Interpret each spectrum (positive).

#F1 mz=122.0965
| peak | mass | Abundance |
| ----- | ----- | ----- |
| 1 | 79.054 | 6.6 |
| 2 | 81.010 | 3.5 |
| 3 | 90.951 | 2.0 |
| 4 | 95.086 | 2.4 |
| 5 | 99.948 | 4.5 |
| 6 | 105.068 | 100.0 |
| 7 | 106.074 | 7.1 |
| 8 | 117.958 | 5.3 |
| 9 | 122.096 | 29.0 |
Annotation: The ion is C8H12N+. Class: Benzene and substituted derivatives. Confidence 1.00. Elutes at 12.6 min.
Assigned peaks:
79.054 C6H7+ (loss of C2H5N)
105.068 C8H9+ (loss of NH3)
122.096 C8H12N+ precursor

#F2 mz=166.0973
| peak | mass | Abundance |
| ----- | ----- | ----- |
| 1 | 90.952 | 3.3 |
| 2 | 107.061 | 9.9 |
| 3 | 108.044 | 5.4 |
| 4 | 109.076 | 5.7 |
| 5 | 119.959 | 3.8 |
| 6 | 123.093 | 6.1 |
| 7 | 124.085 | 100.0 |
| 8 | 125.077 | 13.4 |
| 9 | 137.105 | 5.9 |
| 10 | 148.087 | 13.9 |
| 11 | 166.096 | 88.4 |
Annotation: Likely formula C8H11N3O ([M+H]+, ion C8H12N3O+). Confidence 0.95. Elutes at 11.8 min.
Chance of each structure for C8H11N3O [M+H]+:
0.15 N-(4,6-dimethylpyrimidin-2-yl)acetamide, CC(=O)Nc1nc(C)cc(C)n1
0.85 not listed
Assigned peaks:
107.061 C6H7N2+ (loss of C2H5NO)
108.044 C6H6NO+ (loss of C2H6N2)
109.076 C6H9N2+ (loss of C2H3NO)
123.093 C7H11N2+ (loss of HNCO)
124.085 C6H10N3+ (loss of C2H2O)
148.087 C8H10N3+ (loss of H2O)
166.096 C8H12N3O+ precursor

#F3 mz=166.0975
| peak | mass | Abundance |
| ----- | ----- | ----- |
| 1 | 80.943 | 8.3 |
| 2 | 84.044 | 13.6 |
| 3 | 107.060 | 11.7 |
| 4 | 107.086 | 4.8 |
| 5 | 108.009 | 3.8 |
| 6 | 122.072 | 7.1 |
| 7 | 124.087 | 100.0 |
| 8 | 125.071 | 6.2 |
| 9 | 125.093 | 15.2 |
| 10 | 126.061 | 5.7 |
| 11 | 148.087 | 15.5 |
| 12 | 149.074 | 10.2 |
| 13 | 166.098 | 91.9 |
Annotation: Likely formula C8H11N3O ([M+H]+, ion C8H12N3O+). Class: Organonitrogen compounds. Confidence 0.95. Elutes at 11.9 min.
Chance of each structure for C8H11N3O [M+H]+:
0.05 N-(4,6-dimethylpyrimidin-2-yl)acetamide, CC(=O)Nc1nc(C)cc(C)n1
0.05 N-(2,5-dimethylpyrimidin-4-yl)acetamide, CC(=O)Nc1nc(C)ncc1C (in silico)
0.90 not listed
Assigned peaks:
84.044 C4H6NO+ (loss of C4H6N2)
107.060 C6H7N2+ (loss of C2H5NO)
122.072 C6H8N3+ (loss of C2H4O)
124.087 C6H10N3+ (loss of C2H2O)
125.071 C6H9N2O+ (loss of C2H3N)
148.087 C8H10N3+ (loss of H2O)
166.098 C8H12N3O+ precursor

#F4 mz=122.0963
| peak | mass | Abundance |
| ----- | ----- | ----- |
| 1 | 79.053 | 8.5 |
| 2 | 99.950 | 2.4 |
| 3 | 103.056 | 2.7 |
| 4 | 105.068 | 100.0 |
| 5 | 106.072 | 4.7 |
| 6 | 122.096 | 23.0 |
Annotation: The ion is C8H12N+. Class: Benzene and substituted derivatives. Confidence 1.00. Elutes at 12.3 min.
Assigned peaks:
79.053 C6H7+ (loss of C2H5N)
105.068 C8H9+ (loss of NH3)
122.096 C8H12N+ precursor

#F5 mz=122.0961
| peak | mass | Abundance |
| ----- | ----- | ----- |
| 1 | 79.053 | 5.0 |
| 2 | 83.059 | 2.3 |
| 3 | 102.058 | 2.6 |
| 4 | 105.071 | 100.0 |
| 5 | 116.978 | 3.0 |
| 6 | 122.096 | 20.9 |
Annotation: The ion is C8H12N+. Class: Benzene and substituted derivatives. Confidence 1.00. Elutes at 12.4 min.
Assigned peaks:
79.053 C6H7+ (loss of C2H5N)
105.071 C8H9+ (loss of NH3)
122.096 C8H12N+ precursor

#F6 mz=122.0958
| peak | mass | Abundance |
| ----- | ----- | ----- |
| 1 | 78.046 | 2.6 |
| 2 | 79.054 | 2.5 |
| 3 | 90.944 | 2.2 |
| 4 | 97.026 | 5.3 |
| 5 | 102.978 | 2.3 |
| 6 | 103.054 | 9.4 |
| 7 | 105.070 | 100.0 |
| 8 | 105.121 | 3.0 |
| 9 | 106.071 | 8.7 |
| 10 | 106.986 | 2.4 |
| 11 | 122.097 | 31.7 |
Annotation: The ion is C8H12N+. Class: Benzene and substituted derivatives. Confidence 1.00. Elutes at 12.3 min.
Assigned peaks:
105.070 C8H9+ (loss of NH3)
122.097 C8H12N+ precursor

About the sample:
Organism listed for the study: Escherichia coli
Acquired on: maXis 4G
Study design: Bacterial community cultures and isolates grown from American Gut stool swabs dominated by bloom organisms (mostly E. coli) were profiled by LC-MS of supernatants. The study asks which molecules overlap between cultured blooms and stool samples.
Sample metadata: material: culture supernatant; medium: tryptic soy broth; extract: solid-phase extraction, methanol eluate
Project: AMG Bloom Attack
Keywords: bacteria, cultures, bloom
MassIVE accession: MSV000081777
